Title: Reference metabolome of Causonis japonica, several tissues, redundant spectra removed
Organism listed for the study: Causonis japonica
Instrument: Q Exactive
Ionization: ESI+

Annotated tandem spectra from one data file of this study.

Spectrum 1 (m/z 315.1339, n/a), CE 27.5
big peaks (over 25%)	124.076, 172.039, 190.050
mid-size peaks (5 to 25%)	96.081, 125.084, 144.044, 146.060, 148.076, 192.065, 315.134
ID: C17H19N2O4+; most likely C17H18N2O4 as [M+H]+. No structure assigned. (p = 0.74).
Assigned peaks: m/z 315.134 C17H19N2O4+ precursor | m/z 192.065 C10H10NO3+ loss of C7H9NO | m/z 190.050 C10H8NO3+ loss of C7H11NO | m/z 172.039 C10H6NO2+ loss of C7H13NO2 | m/z 148.076 C9H10NO+ loss of C8H9NO3 | m/z 146.060 C9H8NO+ loss of C8H11NO3 | m/z 144.044 C9H6NO+ loss of C8H13NO3 | m/z 124.076 C7H10NO+ loss of C10H9NO3 | m/z 96.081 C6H10N+

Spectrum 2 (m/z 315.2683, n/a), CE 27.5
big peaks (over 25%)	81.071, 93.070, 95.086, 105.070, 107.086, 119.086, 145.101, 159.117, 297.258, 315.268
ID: The ion is C22H35O+. Class: Steroids and steroid derivatives. (p = 1.00).
Ranked candidates: Ganaxolone, CC(=O)C1CCC2C3CCC4CC(C)(O)CCC4(C)C3CCC12C as [M+H-H2O]+, p=0.22 | CC(=O)C1CCC2C3CC=C4CC(C)CCC4(C)C3CCC12C as [M+H]+, p=0.19 | CC(=O)C1CCC2C1(C)CCC1C3(C)CCC(O)CC3CCC12C as [M+H-H2O]+, p=0.07 | CC=C1CCC2C3CCC4CC(C)(O)CCC4(C)C3CC(O)C12C as [M+H-H2O]+, p=0.07 | CC(CO)C1CCC2C3CC=C4CC(O)CCC4(C)C3CCC12C as [M+H-H2O]+, p=0.07 | none of these, p=0.38
Assigned peaks: m/z 315.268 C22H35O+ precursor | m/z 297.258 C22H33+ loss of H2O | m/z 159.117 C12H15+ loss of C10H20O | m/z 145.101 C11H13+ loss of C11H22O | m/z 119.086 C9H11+ loss of C13H24O | m/z 107.086 C8H11+ | m/z 105.070 C8H9+ | m/z 95.086 C7H11+ | m/z 93.070 C7H9+ | m/z 81.071 C6H9+

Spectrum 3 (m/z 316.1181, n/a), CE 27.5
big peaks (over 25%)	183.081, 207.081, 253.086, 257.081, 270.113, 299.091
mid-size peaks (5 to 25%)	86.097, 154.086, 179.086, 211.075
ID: The ion is C17H18NO5+. Class: Carboxylic acids and derivatives. (p = 1.00).
Assigned peaks: m/z 299.091 C17H15O5+ loss of NH3 | m/z 270.113 C16H16NO3+ loss of CH2O2 | m/z 257.081 C15H13O4+ loss of C2H5NO | m/z 253.086 C16H13O3+ loss of CH5NO2 | m/z 211.075 C14H11O2+ loss of C3H7NO3 | m/z 207.081 C15H11O+ loss of C2H7NO4 | m/z 183.081 C13H11O+ loss of C4H7NO4 | m/z 179.086 C14H11+ loss of C3H7NO5 | m/z 154.086 C8H12NO2+ loss of C9H6O3 | m/z 86.097 C5H12N+

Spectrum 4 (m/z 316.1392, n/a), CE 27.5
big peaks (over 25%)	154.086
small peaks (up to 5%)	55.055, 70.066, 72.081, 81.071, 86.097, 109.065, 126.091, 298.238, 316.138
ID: The ion is C14H22NO7+. (p = 0.99).
Assigned peaks: m/z 316.138 C14H22NO7+ precursor | m/z 154.086 C8H12NO2+ loss of C6H10O5

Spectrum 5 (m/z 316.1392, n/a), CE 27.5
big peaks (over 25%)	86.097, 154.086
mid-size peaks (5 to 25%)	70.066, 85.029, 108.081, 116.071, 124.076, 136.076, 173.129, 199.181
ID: The ion is C14H22NO7+. (p = 0.98).
Assigned peaks: m/z 154.086 C8H12NO2+ loss of C6H10O5 | m/z 136.076 C8H10NO+ loss of C6H12O6 | m/z 124.076 C7H10NO+ loss of C7H12O6 | m/z 116.071 C5H10NO2+ | m/z 108.081 C7H10N+ | m/z 86.097 C5H12N+ | m/z 85.029 C4H5O2+ | m/z 70.066 C4H8N+

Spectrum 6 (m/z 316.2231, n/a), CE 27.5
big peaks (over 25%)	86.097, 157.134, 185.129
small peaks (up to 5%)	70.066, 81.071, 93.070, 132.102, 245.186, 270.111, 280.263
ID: C15H30N3O4+; most likely C15H29N3O4 as [M+H]+. No structure assigned. (p = 0.97).
Ranked candidates for C15H29N3O4 [M+H]+: Ala-Ile-Ile, CCC(C)C(NC(=O)C(NC(=O)C(C)N)C(C)CC)C(=O)O, p=0.08 | Ala-Ile-Leu, CCC(C)C(NC(=O)C(C)N)C(=O)NC(CC(C)C)C(=O)O, p=0.06 | Ala-Leu-Ile, CCC(C)C(NC(=O)C(CC(C)C)NC(=O)C(C)N)C(=O)O, p=0.05 | Ala-Leu-Leu, CC(C)CC(NC(=O)C(CC(C)C)NC(=O)C(C)N)C(=O)O, p=0.03 | none of these, p=0.78
Assigned peaks: m/z 185.129 C9H17N2O2+ loss of C6H13NO2 | m/z 157.134 C8H17N2O+ loss of C7H13NO3 | m/z 132.102 C6H14NO2+ loss of C9H16N2O2 | m/z 86.097 C5H12N+

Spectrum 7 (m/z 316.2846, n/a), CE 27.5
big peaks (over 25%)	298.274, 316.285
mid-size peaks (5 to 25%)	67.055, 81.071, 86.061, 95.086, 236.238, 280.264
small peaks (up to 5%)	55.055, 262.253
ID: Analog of SPB 17:1;O2; mass difference +30.0106, +CH2O. 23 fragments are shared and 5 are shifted. So [M+H]+ of C18H37NO3. Treat the relationship as a lead only.
Assigned peaks: m/z 316.285 C18H38NO3+ precursor | m/z 298.274 C18H36NO2+ loss of H2O | m/z 280.264 C18H34NO+ loss of 2 H2O | m/z 95.086 C7H11+ | m/z 86.061 C4H8NO+ | m/z 81.071 C6H9+ | m/z 67.055 C5H7+ | m/z 55.055 C4H7+

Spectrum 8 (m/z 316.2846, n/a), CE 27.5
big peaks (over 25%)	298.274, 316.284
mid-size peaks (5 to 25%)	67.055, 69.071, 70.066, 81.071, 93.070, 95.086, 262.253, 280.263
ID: C18H38NO3+; most likely C18H37NO3 as [M+H]+. No structure assigned. (p = 0.84).
Assigned peaks: m/z 316.284 C18H38NO3+ precursor | m/z 298.274 C18H36NO2+ loss of H2O | m/z 280.263 C18H34NO+ loss of 2 H2O | m/z 262.253 C18H32N+ loss of 3 H2O | m/z 95.086 C7H11+ | m/z 93.070 C7H9+ | m/z 81.071 C6H9+ | m/z 70.066 C4H8N+ | m/z 69.071 C5H9+ | m/z 67.055 C5H7+
